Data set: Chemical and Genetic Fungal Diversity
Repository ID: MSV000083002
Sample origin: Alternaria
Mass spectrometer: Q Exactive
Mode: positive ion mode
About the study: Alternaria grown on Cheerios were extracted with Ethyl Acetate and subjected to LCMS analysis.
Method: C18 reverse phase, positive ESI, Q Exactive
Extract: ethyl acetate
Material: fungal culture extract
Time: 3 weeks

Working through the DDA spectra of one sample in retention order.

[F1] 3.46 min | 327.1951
81.0699 12 C6H9+
109.1012 10 C8H13+
145.1011 20 C11H13+ (loss of C10H14O3)
185.1324 9 C14H17+ (loss of C7H10O3)
187.1481 39 C14H19+ (loss of C7H8O3)
201.0910 9 C13H13O2+ (loss of C8H14O)
203.1065 10 C13H15O2+ (loss of C8H12O)
223.1124 12 C16H15O+ (loss of C5H12O2)
241.1221 23 C16H17O2+ (loss of C5H10O)
267.1375 10 C18H19O2+ (loss of C3H8O)
281.1892 9 C20H25O+ (loss of CH2O2)
291.1734 9 C21H23O+ (loss of 2 H2O)
309.1845 36 C21H25O2+ (loss of H2O)
327.1944 100 C21H27O3+ (precursor)
-> Ion formula C21H27O3+; adduct and structure open.

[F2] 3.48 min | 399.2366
109.1012 14 C8H13+
125.0960 15 C8H13O+
143.0815 15
143.1064 22 C8H15O2+
145.1012 25 C11H13+
159.1166 18 C12H15+
179.0702 23 C10H11O3+
197.0808 100 C10H13O4+
215.0911 18 C10H15O5+ (loss of C11H20O2)
231.1745 17 C16H23O+ (loss of C5H12O6)
309.0641 20
345.2050 19 C21H29O4+ (loss of 3 H2O)
359.1555 63
363.2162 23 C21H31O5+ (loss of 2 H2O)
-> C21H35O7+; most likely C21H34O7 as [M+H]+. No structure assigned.

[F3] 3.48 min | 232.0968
155.0358 6
164.0411 3
172.0755 9 C11H10NO+ (loss of C2H4O2)
177.0910 3
185.0711 3
186.0910 11 C12H12NO+ (loss of CH2O2)
187.0742 4
191.0698 2
196.0757 7 C13H10NO+ (loss of 2 H2O)
205.0853 5 C12H13O3+ (loss of HCN)
214.0861 100 C13H12NO2+ (loss of H2O)
215.0894 7
232.0968 6 C13H14NO3+ (precursor)
-> C13H14NO3+; most likely C13H13NO3 as [M+H]+. No structure assigned.

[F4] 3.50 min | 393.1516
107.0855 3
109.1012 5 C8H13+
125.0209 28 C4H6NaO3+
149.0232 9 C8H5O3+
150.0266 5
273.1096 100 C14H18NaO4+ (loss of C4H8O4)
274.1129 9
357.1304 77
357.1678 4
358.1334 11
375.1406 43 C18H24NaO7+ (loss of H2O)
375.1798 3
376.1423 4
393.1505 99 C18H26NaO8+ (precursor)
-> C18H26NaO8+; most likely C18H26O8 as [M+Na]+. No structure assigned.

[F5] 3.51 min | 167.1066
67.0543 10 C5H7+ (loss of C5H8O2)
79.0542 56 C6H7+ (loss of C4H8O2)
81.0699 23 C6H9+ (loss of C4H6O2)
84.9597 27
93.0699 41 C7H9+ (loss of C3H6O2)
97.0648 21 C6H9O+ (loss of C4H6O)
107.0855 48 C8H11+ (loss of C2H4O2)
111.0440 20 C6H7O2+ (loss of C4H8)
121.1011 84
123.0804 14 C8H11O+ (loss of C2H4O)
125.0597 58 C7H9O2+ (loss of C3H6)
149.0597 27
149.0960 37 C10H13O+ (loss of H2O)
167.1065 100 C10H15O2+ (precursor)
-> Ion formula C10H15O2+; adduct and structure open.

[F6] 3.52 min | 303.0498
95.0491 12
113.0596 9
191.0700 8
203.0700 8 C12H11O3+ (loss of C3O4)
225.1274 5
231.0649 100 C13H11O4+ (loss of C2O3)
232.0683 7
257.0442 33 C14H9O5+ (loss of CH2O2)
259.0598 7 C14H11O5+ (loss of CO2)
261.0753 5
267.1376 5
275.0546 12 C14H11O6+ (loss of CO)
285.1486 8
303.0494 72 C15H11O7+ (precursor)
-> Ion formula C15H11O7+; adduct and structure open.

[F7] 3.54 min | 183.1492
55.0545 3
57.0701 26 C4H9+ (loss of C6H10N2O)
72.0808 100 C4H10N+ (loss of C6H9NO)
73.0841 3
83.0491 7 C5H7O+ (loss of C5H12N2)
84.0808 2
100.0756 70 C5H10NO+ (loss of C5H9N)
101.0789 3
125.0596 11
139.0753 16
156.1382 13 C9H18NO+ (loss of HCN)
166.0859 4
167.0701 9
-> Ion formula C10H19N2O+; adduct and structure open.

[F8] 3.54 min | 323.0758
191.0701 15 C11H11O3+ (loss of C4H4O5)
213.0544 16 C13H9O3+ (loss of C2H6O5)
215.0701 6 C13H11O3+ (loss of C2H4O5)
217.0855 8 C13H13O3+ (loss of C2H2O5)
219.0649 87 C12H11O4+ (loss of C3H4O4)
243.0650 28 C14H11O4+ (loss of CH4O4)
245.0443 16 C13H9O5+ (loss of C2H6O3)
261.0755 100 C14H13O5+ (loss of CH2O3)
262.0789 8
263.0547 39 C13H11O6+ (loss of C2H4O2)
269.0442 23 C15H9O5+ (loss of 3 H2O)
274.9983 14
287.0546 7 C15H11O6+ (loss of 2 H2O)
305.0651 23 C15H13O7+ (loss of H2O)
-> C15H15O8+; most likely C15H14O8 as [M+H]+. No structure assigned.
Candidates for C15H14O8 [M+H]+, with the chance of each: COc1cc(O)c(C(=O)O)c(C2=CC(=O)OC2(C)CC(=O)O)c1 0.32; COc1cc(O)c2c(c1)C1(CC(=O)O)OC(=O)CC1(C)OC2=O 0.08; COc1cc(O)c2c(c1)C(=CC(=O)O)C(C)(CC(=O)O)OC2=O 0.06; something else 0.54

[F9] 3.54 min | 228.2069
57.0703 4
67.0544 5 C5H7+ (loss of C7H19N3O)
72.0808 100 C4H10N+ (loss of C8H16N2O)
81.0699 2
86.0963 3
109.1010 8 C8H13+ (loss of C4H13N3O)
156.1381 76 C9H18NO+ (loss of C3H8N2)
173.1174 4
183.1490 80 C10H19N2O+ (loss of C2H7N)
184.1526 2
199.9748 2
210.1133 2
210.1485 4
-> Ion formula C12H26N3O+; adduct and structure open.

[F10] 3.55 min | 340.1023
191.0701 6 C11H11O3+ (loss of C4H7NO5)
219.0649 46 C12H11O4+ (loss of C3H7NO4)
243.0649 17 C14H11O4+ (loss of CH7NO4)
245.0443 9 C13H9O5+ (loss of C2H9NO3)
261.0755 100 C14H13O5+ (loss of CH5NO3)
262.0793 8
263.0547 32 C13H11O6+ (loss of C2H7NO2)
267.1375 6
269.0442 17 C15H9O5+ (loss of H9NO3)
285.1481 7
287.0544 7 C15H11O6+ (loss of 2 H2O + NH3)
303.1591 7
305.0650 61 C15H13O7+ (loss of H2O + NH3)
323.0758 9 C15H15O8+ (loss of NH3)
-> Ion formula C15H18NO8+; adduct and structure open.

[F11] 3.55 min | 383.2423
109.1011 30 C8H13+
119.0855 22 C9H11+
121.1011 29
123.0439 67 C7H7O2+
141.0546 30 C7H9O3+
145.1010 21 C11H13+
147.1167 23 C11H15+
187.1480 23 C14H19+ (loss of C7H16O6)
189.1636 56 C14H21+ (loss of C7H14O6)
221.1166 25 C13H17O3+ (loss of C8H18O3)
311.2000 37 C21H27O2+ (loss of H8O4)
329.2106 100 C21H29O3+ (loss of 3 H2O)
347.2210 66 C21H31O4+ (loss of 2 H2O)
365.2317 26 C21H33O5+ (loss of H2O)
-> Ion formula C21H35O6+; adduct and structure open.

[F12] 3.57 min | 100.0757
53.0389 1
55.0545 48 C4H7+ (loss of CH3NO)
56.0579 1
57.0701 45 C4H9+ (loss of HNCO)
58.0289 1
58.0735 1
72.0808 3 C4H10N+ (loss of CO)
82.0651 1
83.0491 45 C5H7O+ (loss of NH3)
84.0524 1
100.0756 100 C5H10NO+ (precursor)
-> Ion formula C5H10NO+; adduct and structure open.

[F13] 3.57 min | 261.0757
177.0908 5 C11H13O2+ (loss of C3O3)
187.0752 9 C12H11O2+ (loss of C2H2O3)
189.0908 3 C12H13O2+ (loss of C2O3)
191.0701 7 C11H11O3+ (loss of C3H2O2)
199.0752 3 C13H11O2+ (loss of CH2O3)
205.0858 5 C12H13O3+ (loss of C2O2)
215.0700 13 C13H11O3+ (loss of CH2O2)
217.0857 54 C13H13O3+ (loss of CO2)
218.0892 4
219.0648 11 C12H11O4+ (loss of C2H2O)
233.0806 22 C13H13O4+ (loss of CO)
243.0649 25 C14H11O4+ (loss of H2O)
244.0687 2
261.0755 100 C14H13O5+ (precursor)
-> Ion formula C14H13O5+; adduct and structure open.

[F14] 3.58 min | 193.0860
72.0808 5
97.9912 3
119.0855 3
133.1011 9
136.0698 10
145.0752 6
147.0804 17 C10H11O+ (loss of CH2O2)
147.1166 4
150.0491 5
174.0549 7
175.0751 100 C11H11O2+ (loss of H2O)
175.1087 4
176.0793 6
193.0857 46 C11H13O3+ (precursor)
-> C11H13O3+; most likely C11H12O3 as [M+H]+. No structure assigned.

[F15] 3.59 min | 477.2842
85.0648 21 C5H9O+
109.0648 16 C7H9O+
113.0597 14 C6H9O2+
327.1954 12 C21H27O3+ (loss of C6H14O4)
335.2003 21
353.2114 12
405.2423 38 C27H33O3+ (loss of H8O4)
423.2525 64 C27H35O4+ (loss of 3 H2O)
424.2553 12
441.2631 100 C27H37O5+ (loss of 2 H2O)
442.2671 17
449.1234 11
459.2735 43 C27H39O6+ (loss of H2O)
477.2861 73 C27H41O7+ (precursor)
-> Ion formula C27H41O7+; adduct and structure open.

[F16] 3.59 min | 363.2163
81.0699 36 C6H9+
107.0855 35 C8H11+
109.1011 53 C8H13+
119.0854 33 C9H11+
145.1010 62 C11H13+
159.1167 35 C12H15+
173.0960 42 C12H13O+ (loss of C9H18O4)
187.1481 62 C14H19+ (loss of C7H12O5)
205.1586 37 C14H21O+ (loss of C7H10O4)
259.1327 45 C16H19O3+ (loss of C5H12O2)
309.1844 56 C21H25O2+ (loss of 3 H2O)
327.1949 100 C21H27O3+ (loss of 2 H2O)
345.2055 96 C21H29O4+ (loss of H2O)
363.2167 62 C21H31O5+ (precursor)
-> Ion formula C21H31O5+; adduct and structure open.

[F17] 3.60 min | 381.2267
109.1011 19 C8H13+
119.0854 20 C9H11+
123.0439 40 C7H7O2+
141.0546 16 C7H9O3+
145.1011 46 C11H13+
187.1480 48 C14H19+ (loss of C7H14O6)
205.1585 35 C14H21O+ (loss of C7H12O5)
241.1221 22
259.1327 50
309.1844 27 C21H25O2+ (loss of H8O4)
327.1950 100 C21H27O3+ (loss of 3 H2O)
341.1354 50
345.2053 82 C21H29O4+ (loss of 2 H2O)
363.2159 47 C21H31O5+ (loss of H2O)
-> C21H33O6+; most likely C21H32O6 as [M+H]+. No structure assigned.

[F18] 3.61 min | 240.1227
69.0335 3
125.0233 5 C6H5O3+ (loss of C6H13NO)
125.0596 4 C7H9O2+ (loss of C5H9NO2)
139.0390 4 C7H7O3+ (loss of C5H11NO)
139.0753 3
140.0338 3
142.0498 44 C6H8NO3+ (loss of C6H10O)
153.0909 12 C9H13O2+ (loss of C3H5NO2)
180.1021 4
181.0860 6 C10H13O3+ (loss of C2H5NO)
198.1124 100 C10H16NO3+ (loss of C2H2O)
199.1154 21
213.1274 3
240.1234 23 C12H18NO4+ (precursor)
-> C12H18NO4+; most likely C12H17NO4 as [M+H]+. No structure assigned.
Candidates for C12H17NO4 [M+H]+, with the chance of each: Dihydroisoflavipucine, Cc1cc2c(c(=O)[nH]1)OC(C(O)CC(C)C)O2 0.11; something else 0.89

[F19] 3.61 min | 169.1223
67.0543 8 C5H7+ (loss of C5H10O2)
81.0698 11 C6H9+ (loss of C4H8O2)
91.0541 13 C7H7+ (loss of C3H10O2)
93.0698 8 C7H9+ (loss of C3H8O2)
105.0698 16 C8H9+ (loss of C2H8O2)
107.0854 28 C8H11+ (loss of C2H6O2)
109.1011 53 C8H13+ (loss of C2H4O2)
110.1044 3
123.1167 9 C9H15+ (loss of CH2O2)
133.1010 100 C10H13+ (loss of 2 H2O)
134.1044 8
151.1116 55 C10H15O+ (loss of H2O)
152.1151 4
169.1221 7 C10H17O2+ (precursor)
-> Ion formula C10H17O2+; adduct and structure open.

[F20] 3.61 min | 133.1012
55.0545 3
79.0542 3
91.0542 27 C7H7+ (loss of C3H6)
105.0699 85 C8H9+ (loss of C2H4)
106.0651 2
106.0731 5
131.0855 4
133.1011 100 C10H13+ (precursor)
-> Ion formula C10H13+; adduct and structure open.

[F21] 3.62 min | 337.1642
87.0440 44 C4H7O2+
99.0440 27 C5H7O2+
119.0855 49 C9H11+
133.1011 35 C10H13+
161.0959 100 C11H13O+ (loss of C7H12O5)
177.1273 52 C12H17O+ (loss of C6H8O5)
179.1065 94 C11H15O2+ (loss of C7H10O4)
241.1221 46 C16H17O2+ (loss of C2H8O4)
255.1377 55 C17H19O2+ (loss of CH6O4)
259.1327 29 C16H19O3+ (loss of C2H6O3)
273.1484 39 C17H21O3+ (loss of CH2O2 + H2O)
283.1326 72 C18H19O3+ (loss of 3 H2O)
301.1431 93 C18H21O4+ (loss of 2 H2O)
319.1535 64 C18H23O5+ (loss of H2O)
-> C18H25O6+; most likely C18H24O6 as [M+H]+. No structure assigned.

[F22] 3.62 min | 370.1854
87.0440 35 C4H7O2+
99.0440 26 C5H7O2+
157.1011 56 C12H13+
173.0960 41 C12H13O+ (loss of C6H15NO6)
191.1067 42 C12H15O2+ (loss of C6H13NO5)
203.1066 27 C13H15O2+ (loss of C5H13NO5)
211.1117 55 C15H15O+ (loss of C3H13NO6)
239.1065 93 C16H15O2+ (loss of C2H13NO5)
253.1222 81 C17H17O2+ (loss of CH11NO5)
271.1328 100 C17H19O3+ (loss of CH9NO4)
281.1170 94 C18H17O3+ (loss of H11NO4)
299.1275 84 C18H19O4+ (loss of H9NO3)
317.1382 43 C18H21O5+ (loss of 2 H2O + NH3)
335.1487 37 C18H23O6+ (loss of H2O + NH3)
-> C18H28NO7+; most likely C18H24O7 as [M+NH4]+. No structure assigned.

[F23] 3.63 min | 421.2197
103.0614 1
247.1671 2 C14H24NaO2+ (loss of C7H10O5)
261.1819 1
331.1889 2 C18H28NaO4+ (loss of C3H6O3)
362.1034 1
363.1079 4
364.1128 2
378.0485 1
379.0534 5
385.1992 2
402.2005 1
403.2095 31 C21H32NaO6+ (loss of H2O)
404.2132 5
421.2204 100 C21H34NaO7+ (precursor)
-> C21H34NaO7+; most likely C21H34O7 as [M+Na]+. No structure assigned.

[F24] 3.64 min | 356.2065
99.0440 26 C5H7O2+
133.1012 18 C10H13+
143.0945 31
161.0960 37 C11H13O+ (loss of C7H17NO5)
175.1118 19 C12H15O+ (loss of C6H15NO5)
177.1274 23 C12H17O+ (loss of C6H13NO5)
179.1065 49 C11H15O2+ (loss of C7H15NO4)
203.1063 25
216.1231 23 C10H18NO4+ (loss of C8H12O2)
250.1544 29
267.1378 25 C18H19O2+ (loss of H11NO4)
285.1485 52 C18H21O3+ (loss of H9NO3)
303.1588 100 C18H23O4+ (loss of 2 H2O + NH3)
321.1693 49 C18H25O5+ (loss of H2O + NH3)
-> Ion formula C18H30NO6+; adduct and structure open.

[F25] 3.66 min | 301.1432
143.0854 13 C11H11+ (loss of C7H10O4)
161.0959 100 C11H13O+ (loss of C7H8O3)
175.1116 12 C12H15O+ (loss of C6H6O3)
195.1166 19 C15H15+ (loss of C3H6O4)
203.1064 9 C13H15O2+ (loss of C5H6O2)
213.1271 17 C15H17O+ (loss of C3H4O3)
223.1115 21 C16H15O+ (loss of C2H6O3)
237.1273 28 C17H17O+ (loss of CH2O2 + H2O)
241.1221 51 C16H17O2+ (loss of C2H4O2)
255.1377 47 C17H19O2+ (loss of CH2O2)
265.1223 25 C18H17O2+ (loss of 2 H2O)
273.1482 18 C17H21O3+ (loss of CO)
283.1327 70 C18H19O3+ (loss of H2O)
301.1429 94 C18H21O4+ (precursor)
-> Ion formula C18H21O4+; adduct and structure open. Co-elutes with F21, which gives this ion as a fragment: possibly formed in the source.

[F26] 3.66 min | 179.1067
56.9650 10
91.0542 13 C7H7+ (loss of C4H8O2)
99.0440 24 C5H7O2+ (loss of C6H8)
105.0698 36 C8H9+ (loss of C3H6O2)
119.0491 11 C8H7O+ (loss of C3H8O)
119.0855 100 C9H11+ (loss of C2H4O2)
120.0443 20
133.0648 11 C9H9O+ (loss of C2H6O)
133.1011 80 C10H13+ (loss of CH2O2)
137.0596 6 C8H9O2+ (loss of C3H6)
143.0854 8 C11H11+ (loss of 2 H2O)
161.0596 20
161.0959 50 C11H13O+ (loss of H2O)
179.1062 39 C11H15O2+ (precursor)
-> Ion formula C11H15O2+; adduct and structure open. Possibly formed in the source. Possibly an in-source product of F21.

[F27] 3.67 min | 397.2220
69.0700 48 C5H9+
81.0699 33 C6H9+
87.0441 34 C4H7O2+
95.0855 34 C7H11+
109.1012 50 C8H13+
119.0856 36 C9H11+
121.1013 47
133.1011 35 C10H13+
145.1011 59 C11H13+
147.1168 38 C11H15+
159.1165 43 C12H15+
161.0960 33 C11H13O+
343.1900 81 C21H27O4+ (loss of 3 H2O)
361.2006 100 C21H29O5+ (loss of 2 H2O)
-> Formula only (level 4): ion C21H33O7+; adduct uncertain.

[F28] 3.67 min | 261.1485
95.0491 8 C6H7O+ (loss of C10H14O2)
95.0854 3 C7H11+ (loss of C9H10O3)
123.0439 7 C7H7O2+ (loss of C9H14O)
149.0596 10 C9H9O2+ (loss of C7H12O)
165.0909 35 C10H13O2+ (loss of C6H8O)
177.0908 3 C11H13O2+ (loss of C5H8O)
193.0859 2 C11H13O3+ (loss of C5H8)
205.0858 2 C12H13O3+ (loss of C4H8)
217.0858 6 C13H13O3+ (loss of C3H8)
219.0650 2
233.0805 3
243.0648 3
243.1377 3 C16H19O2+ (loss of H2O)
261.1482 100 C16H21O3+ (precursor)
-> Ion formula C16H21O3+; adduct and structure open.

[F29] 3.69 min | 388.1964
138.0550 40
161.0961 33 C11H13O+
175.1119 15 C12H15O+
177.1273 29 C12H17O+
179.1064 26 C11H15O2+
230.1390 22 C11H20NO4+ (loss of C7H10O4)
247.1669 33
271.1325 22 C17H19O3+ (loss of CH11NO5)
289.1430 19 C17H21O4+ (loss of CH9NO4)
299.1275 32 C18H19O4+ (loss of H11NO4)
317.1381 100 C18H21O5+ (loss of H9NO3)
335.1486 75 C18H23O6+ (loss of 2 H2O + NH3)
342.2063 18
353.1596 23 C18H25O7+ (loss of H2O + NH3)
-> Ion formula C18H30NO8+; adduct and structure open.

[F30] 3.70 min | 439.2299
125.0209 14 C4H6NaO3+
319.1876 100 C17H28NaO4+ (loss of C4H8O4)
320.1911 12
403.2087 77
404.2122 11
421.2194 33 C21H34NaO7+ (loss of H2O)
422.2231 4
439.2298 73 C21H36NaO8+ (precursor)
-> C21H36NaO8+; most likely C21H36O8 as [M+Na]+. No structure assigned.
Candidates for C21H36O8 [M+Na]+, with the chance of each: CC1CC2(CO2)C(O)C(C)C(O)C(C)C(=O)OC(C(C)O)C(C)C(O)C(C)C1=O 0.12; CCC1OC(=O)C(C)C(O)C(C)C(=O)C(C)(O)CC(C)C(=O)C(C)C(O)C1(C)O (in silico) 0.04; something else 0.84

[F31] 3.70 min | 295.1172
69.0336 8 C4H5O+
72.0808 17
168.1019 16
193.0495 17 C10H9O4+ (loss of C5H10O2)
196.0966 10
203.1066 35 C13H15O2+ (loss of C2H4O4)
205.0860 12 C12H13O3+ (loss of C3H6O3)
213.0911 15 C14H13O2+ (loss of CH6O4)
217.0859 32 C13H13O3+ (loss of C2H6O3)
231.1015 29 C14H15O3+ (loss of CH2O2 + H2O)
241.0859 100 C15H13O3+ (loss of 3 H2O)
259.0966 96 C15H15O4+ (loss of 2 H2O)
277.1073 50 C15H17O5+ (loss of H2O)
295.1169 25 C15H19O6+ (precursor)
-> C15H19O6+; most likely C15H18O6 as [M+H]+. No structure assigned.
Candidates for C15H18O6 [M+H]+, with the chance of each: COc1cc(O)c2c(c1)C1CC(O)C(O)CC1(C)OC2=O 0.29; Scytalol A, COc1cc(O)c2c(c1)C(O)C1CC(C)(O)OCC1C2=O 0.03; something else 0.68

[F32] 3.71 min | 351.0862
259.0752 2
287.0701 8 C19H11O3+ (loss of CH2O2 + H2O)
304.0728 14 C19H12O4+•
305.0800 10 C19H13O4+ (loss of CH2O2)
315.0649 15 C20H11O4+ (loss of 2 H2O)
316.0708 5
333.0754 100 C20H13O5+ (loss of H2O)
334.0787 13
351.0859 50 C20H15O6+ (precursor)
-> C20H15O6+; most likely C20H14O6 as [M+H]+. No structure assigned.
Candidates for C20H14O6 [M+H]+, with the chance of each: 4,7,8,9,10-pentahydroxy-8,9-dihydro-7H-perylen-3-one, O=C1C=Cc2c3ccc(O)c4c3c(c3ccc(O)c1c23)C(O)C(O)C4O 0.23; Stemphyltoxin II, O=C1CCC2(O)c3c(ccc(O)c31)-c1ccc(O)c3c1C2C1OC1C3=O 0.20; Alteichin, O=C1CC(O)C2c3c(ccc(O)c31)-c1ccc(O)c3c1C2(O)C=CC3=O 0.16; something else 0.41

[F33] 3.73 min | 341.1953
99.0440 24 C5H7O2+
135.1167 21 C10H15+
161.0961 26 C11H13O+ (loss of C7H16O5)
177.1274 29 C12H17O+ (loss of C6H12O5)
179.1067 51 C11H15O2+ (loss of C7H14O4)
195.1378 53 C12H19O2+ (loss of C6H10O4)
209.1322 21 C16H17+ (loss of C2H12O6)
241.1584 24 C17H21O+ (loss of CH8O5)
251.1432 39 C18H19O+ (loss of H10O5)
259.1695 21 C17H23O2+ (loss of CH6O4)
269.1536 81 C18H21O2+ (loss of H8O4)
287.1642 100 C18H23O3+ (loss of 3 H2O)
298.1801 25
305.1753 76 C18H25O4+ (loss of 2 H2O)
-> Ion formula C18H29O6+; adduct and structure open.
